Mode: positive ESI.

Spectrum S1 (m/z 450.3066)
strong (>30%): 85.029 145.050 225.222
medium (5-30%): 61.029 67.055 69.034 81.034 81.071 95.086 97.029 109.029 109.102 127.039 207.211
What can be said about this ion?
Likely formula C22H40O8 ([M+NH4]+, ion C22H44NO8+). CE 27.5.
Peaks:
61.029 C2H5O2+
67.055 C5H7+
69.034 C4H5O+
81.034 C5H5O+
81.071 C6H9+
85.029 C4H5O2+
95.086 C7H11+
97.029 C5H5O2+
109.029 C6H5O2+
109.102 C8H13+
127.039 C6H7O3+
145.050 C6H9O4+
207.211 C15H27+
225.222 C15H29O+

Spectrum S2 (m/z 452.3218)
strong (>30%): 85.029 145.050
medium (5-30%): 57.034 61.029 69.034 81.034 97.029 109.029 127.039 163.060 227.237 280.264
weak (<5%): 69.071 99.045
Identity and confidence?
Likely formula C22H42O8 ([M+NH4]+, ion C22H46NO8+). CE 27.5.
Peaks:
57.034 C3H5O+
61.029 C2H5O2+
69.034 C4H5O+
69.071 C5H9+
81.034 C5H5O+
85.029 C4H5O2+
97.029 C5H5O2+
99.045 C5H7O2+
109.029 C6H5O2+
127.039 C6H7O3+
145.050 C6H9O4+
163.060 C6H11O5+
227.237 C15H31O+
Structure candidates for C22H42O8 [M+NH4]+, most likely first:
CCCCCCCCCCCCCCC(OC1OC(CO)C(O)C(O)C1O)C(=O)O (in silico), p=0.12
other, p=0.88

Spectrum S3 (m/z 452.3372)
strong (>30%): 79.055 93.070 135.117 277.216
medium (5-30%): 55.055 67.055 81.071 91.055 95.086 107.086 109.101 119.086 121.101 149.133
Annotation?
Tentative composition C26H46NO5+. CE 27.5.
Peaks:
55.055 C4H7+
67.055 C5H7+
79.055 C6H7+
81.071 C6H9+
91.055 C7H7+
93.070 C7H9+
95.086 C7H11+
107.086 C8H11+
109.101 C8H13+
119.086 C9H11+
121.101 C9H13+
135.117 C10H15+
149.133 C11H17+
277.216 C18H29O2+

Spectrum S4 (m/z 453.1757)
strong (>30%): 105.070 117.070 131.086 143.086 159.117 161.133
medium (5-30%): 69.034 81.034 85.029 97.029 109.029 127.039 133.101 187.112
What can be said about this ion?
Tentative composition C22H29O10+. CE 27.5.
Peaks:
69.034 C4H5O+
81.034 C5H5O+
85.029 C4H5O2+
97.029 C5H5O2+
105.070 C8H9+
109.029 C6H5O2+
117.070 C9H9+
127.039 C6H7O3+
131.086 C10H11+
133.101 C10H13+
143.086 C11H11+
159.117 C12H15+
161.133 C12H17+
187.112 C13H15O+

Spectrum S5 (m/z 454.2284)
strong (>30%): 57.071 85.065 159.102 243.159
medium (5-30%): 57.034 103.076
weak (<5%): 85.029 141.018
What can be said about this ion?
Likely formula C19H32O11 ([M+NH4]+, ion C19H36NO11+). CE 27.5.
Peaks:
57.034 C3H5O+
57.071 C4H9+
85.029 C4H5O2+
85.065 C5H9O+
103.076 C5H11O2+
141.018 C6H5O4+
159.102 C8H15O3+
243.159 C13H23O4+

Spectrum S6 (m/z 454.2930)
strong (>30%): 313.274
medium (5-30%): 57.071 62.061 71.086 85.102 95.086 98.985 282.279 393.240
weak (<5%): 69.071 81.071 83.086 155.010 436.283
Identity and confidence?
Level 3: LPE 16:0 | C21H44NO7P | [M+H]+. CE 27.5.
Peaks:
57.071 C4H9+
62.061 C2H8NO+
71.086 C5H11+
81.071 C6H9+
83.086 C6H11+
85.102 C6H13+
95.086 C7H11+
98.985 H4O4P+
155.010 C3H8O5P+
282.279 C18H36NO+
436.283 C21H43NO6P+ loss of H2O

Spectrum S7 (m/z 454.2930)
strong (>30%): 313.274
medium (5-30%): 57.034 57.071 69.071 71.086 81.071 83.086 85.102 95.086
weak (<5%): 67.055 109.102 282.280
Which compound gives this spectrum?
Level 3: LPE 16:0 | C21H44NO7P | [M+H]+. CE 27.5.
Peaks:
57.034 C3H5O+
57.071 C4H9+
67.055 C5H7+
69.071 C5H9+
71.086 C5H11+
81.071 C6H9+
83.086 C6H11+
85.102 C6H13+
95.086 C7H11+
109.102 C8H13+

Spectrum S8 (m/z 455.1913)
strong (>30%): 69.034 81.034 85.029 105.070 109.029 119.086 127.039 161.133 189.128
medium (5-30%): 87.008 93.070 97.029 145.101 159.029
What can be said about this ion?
Ion formula C22H31O10+; adduct and structure open. CE 27.5.
Peaks:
69.034 C4H5O+
81.034 C5H5O+
85.029 C4H5O2+
87.008 C3H3O3+
93.070 C7H9+
97.029 C5H5O2+
105.070 C8H9+
109.029 C6H5O2+
119.086 C9H11+
127.039 C6H7O3+
145.101 C11H13+
159.029 C6H7O5+
161.133 C12H17+
189.128 C13H17O+

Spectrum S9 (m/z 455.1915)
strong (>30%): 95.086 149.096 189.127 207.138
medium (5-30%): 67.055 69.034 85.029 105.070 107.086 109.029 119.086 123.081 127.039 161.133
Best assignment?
Ion formula C22H31O10+; adduct and structure open. CE 27.5.
Peaks:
67.055 C5H7+
69.034 C4H5O+
85.029 C4H5O2+
95.086 C7H11+
105.070 C8H9+
107.086 C8H11+
109.029 C6H5O2+
119.086 C9H11+
123.081 C8H11O+
127.039 C6H7O3+
149.096 C10H13O+
161.133 C12H17+
189.127 C13H17O+
207.138 C13H19O2+

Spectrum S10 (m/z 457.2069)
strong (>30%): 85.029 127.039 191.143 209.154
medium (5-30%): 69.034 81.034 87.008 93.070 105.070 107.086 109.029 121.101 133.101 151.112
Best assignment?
Ion formula C22H33O10+; adduct and structure open. CE 27.5.
Peaks:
69.034 C4H5O+
81.034 C5H5O+
85.029 C4H5O2+
87.008 C3H3O3+
93.070 C7H9+
105.070 C8H9+
107.086 C8H11+
109.029 C6H5O2+
121.101 C9H13+
127.039 C6H7O3+
133.101 C10H13+
151.112 C10H15O+
191.143 C13H19O+
209.154 C13H21O2+

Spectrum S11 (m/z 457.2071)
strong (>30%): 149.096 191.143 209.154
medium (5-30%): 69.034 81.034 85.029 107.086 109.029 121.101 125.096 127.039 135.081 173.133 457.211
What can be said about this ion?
Likely formula C22H32O10 ([M+H]+, ion C22H33O10+). CE 27.5.
Peaks:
69.034 C4H5O+
81.034 C5H5O+
85.029 C4H5O2+
107.086 C8H11+
109.029 C6H5O2+
121.101 C9H13+
125.096 C8H13O+
127.039 C6H7O3+
135.081 C9H11O+
149.096 C10H13O+
173.133 C13H17+
191.143 C13H19O+
209.154 C13H21O2+
457.211 C22H33O10+ precursor
Structure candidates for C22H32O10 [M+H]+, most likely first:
CC1=CC(=O)CC(C)(C)C1C=CC(C)OC1OC(COC(=O)CC(=O)O)C(O)C(O)C1O (in silico), p=0.14
other, p=0.86

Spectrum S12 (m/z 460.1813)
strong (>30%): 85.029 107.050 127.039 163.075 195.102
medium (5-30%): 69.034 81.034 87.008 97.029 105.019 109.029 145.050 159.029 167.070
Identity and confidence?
Likely formula C20H26O11 ([M+NH4]+, ion C20H30NO11+). CE 27.5.
Peaks:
69.034 C4H5O+
81.034 C5H5O+
85.029 C4H5O2+
87.008 C3H3O3+
97.029 C5H5O2+
105.019 C3H5O4+
107.050 C7H7O+
109.029 C6H5O2+
127.039 C6H7O3+
145.050 C6H9O4+
159.029 C6H7O5+
163.075 C10H11O2+
167.070 C9H11O3+
195.102 C11H15O3+
Structure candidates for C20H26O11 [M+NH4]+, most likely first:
C=CCc1cc(OC)c(OC2OC(COC(=O)CC(=O)O)C(O)C(O)C2O)c(OC)c1 (in silico), p=0.11
other, p=0.89

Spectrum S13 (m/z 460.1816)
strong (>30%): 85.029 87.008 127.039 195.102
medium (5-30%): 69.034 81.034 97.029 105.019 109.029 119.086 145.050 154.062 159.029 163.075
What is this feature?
Likely formula C20H26O11 ([M+NH4]+, ion C20H30NO11+). CE 27.5.
Peaks:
69.034 C4H5O+
81.034 C5H5O+
85.029 C4H5O2+
87.008 C3H3O3+
97.029 C5H5O2+
105.019 C3H5O4+
109.029 C6H5O2+
119.086 C9H11+
127.039 C6H7O3+
145.050 C6H9O4+
154.062 C8H10O3+•
159.029 C6H7O5+
163.075 C10H11O2+
195.102 C11H15O3+
Structure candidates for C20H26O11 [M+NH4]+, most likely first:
C=CCc1cc(OC)c(OC2OC(COC(=O)CC(=O)O)C(O)C(O)C2O)c(OC)c1 (in silico), p=0.11
other, p=0.89

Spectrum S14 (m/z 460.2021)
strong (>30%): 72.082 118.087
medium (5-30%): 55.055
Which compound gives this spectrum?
No annotation. CE 27.5.

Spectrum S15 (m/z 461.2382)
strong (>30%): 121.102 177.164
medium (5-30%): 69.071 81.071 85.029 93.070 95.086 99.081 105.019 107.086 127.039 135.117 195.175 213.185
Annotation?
Ion formula C22H37O10+; adduct and structure open. CE 27.5.
Peaks:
69.071 C5H9+
81.071 C6H9+
85.029 C4H5O2+
93.070 C7H9+
95.086 C7H11+
99.081 C6H11O+
105.019 C3H5O4+
107.086 C8H11+
121.102 C9H13+
127.039 C6H7O3+
135.117 C10H15+
177.164 C13H21+
195.175 C13H23O+
213.185 C13H25O2+

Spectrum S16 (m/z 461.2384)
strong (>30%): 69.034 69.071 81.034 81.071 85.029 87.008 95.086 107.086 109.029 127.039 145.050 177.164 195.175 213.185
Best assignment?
Ion formula C22H37O10+; adduct and structure open. CE 27.5.
Peaks:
69.034 C4H5O+
69.071 C5H9+
81.034 C5H5O+
81.071 C6H9+
85.029 C4H5O2+
87.008 C3H3O3+
95.086 C7H11+
107.086 C8H11+
109.029 C6H5O2+
127.039 C6H7O3+
145.050 C6H9O4+
177.164 C13H21+
195.175 C13H23O+
213.185 C13H25O2+

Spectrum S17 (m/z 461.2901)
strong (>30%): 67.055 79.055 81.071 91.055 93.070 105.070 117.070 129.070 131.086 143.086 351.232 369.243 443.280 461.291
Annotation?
Ion formula C27H41O6+; adduct and structure open. CE 27.5.
Peaks:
67.055 C5H7+
79.055 C6H7+
81.071 C6H9+
91.055 C7H7+
93.070 C7H9+
105.070 C8H9+
117.070 C9H9+
129.070 C10H9+
131.086 C10H11+
143.086 C11H11+
369.243 C24H33O3+ loss of C3H8O3
443.280 C27H39O5+ loss of H2O
461.291 C27H41O6+ precursor

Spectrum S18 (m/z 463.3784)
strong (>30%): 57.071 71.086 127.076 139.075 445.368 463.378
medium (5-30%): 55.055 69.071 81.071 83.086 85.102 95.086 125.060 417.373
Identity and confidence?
Ion formula C29H51O4+; adduct and structure open. CE 27.5.
Peaks:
55.055 C4H7+
57.071 C4H9+
69.071 C5H9+
71.086 C5H11+
81.071 C6H9+
83.086 C6H11+
85.102 C6H13+
95.086 C7H11+
125.060 C7H9O2+
127.076 C7H11O2+
139.075 C8H11O2+
463.378 C29H51O4+ precursor
Structure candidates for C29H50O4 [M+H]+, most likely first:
CC1=C(C)C(=O)C2(CCC(C)(O)CCCC(C)CCCC(C)CCCC(C)C)OC2(C)C1=O, p=0.13
Alpha-Tocospiro A, CC(=O)C1(O)C(C)=C(C)C(=O)C12CCC(C)(CCCC(C)CCCC(C)CCCC(C)C)O2, p=0.13
CC1=C(CCC(C)(O)CCCC(C)CCCC(C)CCCC(C)C)C(=O)C2(C)OC2(C)C1=O, p=0.10
CC1=C2CCC(C)(CCCC(C)CCCC(C)CCCC(C)C)OC23OC3(C)C(C)(O)C1=O, p=0.08
CC1=C(C)C(=O)C2(C)OC(C)(CCCC(C)CCCC(C)CCCC(C)C)CCC2(O)C1=O, p=0.07
other, p=0.49

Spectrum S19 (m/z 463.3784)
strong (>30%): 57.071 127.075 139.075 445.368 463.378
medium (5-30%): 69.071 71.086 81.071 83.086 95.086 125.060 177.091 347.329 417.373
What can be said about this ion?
Ion formula C29H51O4+; adduct and structure open. CE 27.5.
Peaks:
57.071 C4H9+
69.071 C5H9+
71.086 C5H11+
81.071 C6H9+
83.086 C6H11+
95.086 C7H11+
125.060 C7H9O2+
127.075 C7H11O2+
139.075 C8H11O2+
177.091 C11H13O2+
417.373 C28H49O2+ loss of CH2O2
463.378 C29H51O4+ precursor
Structure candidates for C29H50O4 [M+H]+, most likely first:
CC1=C(C)C(=O)C2(CCC(C)(O)CCCC(C)CCCC(C)CCCC(C)C)OC2(C)C1=O, p=0.13
Alpha-Tocospiro A, CC(=O)C1(O)C(C)=C(C)C(=O)C12CCC(C)(CCCC(C)CCCC(C)CCCC(C)C)O2, p=0.13
CC1=C(CCC(C)(O)CCCC(C)CCCC(C)CCCC(C)C)C(=O)C2(C)OC2(C)C1=O, p=0.10
CC1=C2CCC(C)(CCCC(C)CCCC(C)CCCC(C)C)OC23OC3(C)C(C)(O)C1=O, p=0.08
CC1=C(C)C(=O)C2(C)OC(C)(CCCC(C)CCCC(C)CCCC(C)C)CCC2(O)C1=O, p=0.07
other, p=0.49

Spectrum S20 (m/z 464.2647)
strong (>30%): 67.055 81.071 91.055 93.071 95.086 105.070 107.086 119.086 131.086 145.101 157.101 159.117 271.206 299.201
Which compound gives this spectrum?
Tentative composition C25H38NO7+. CE 27.5.
Peaks:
67.055 C5H7+
81.071 C6H9+
91.055 C7H7+
93.071 C7H9+
95.086 C7H11+
105.070 C8H9+
107.086 C8H11+
119.086 C9H11+
131.086 C10H11+
145.101 C11H13+
157.101 C12H13+
159.117 C12H15+
299.201 C20H27O2+

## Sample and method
Species named by the depositors: Canna indica
Acquired on: Q Exactive
Dataset: Reference metabolome of Canna indica, several tissues, redundant spectra removed
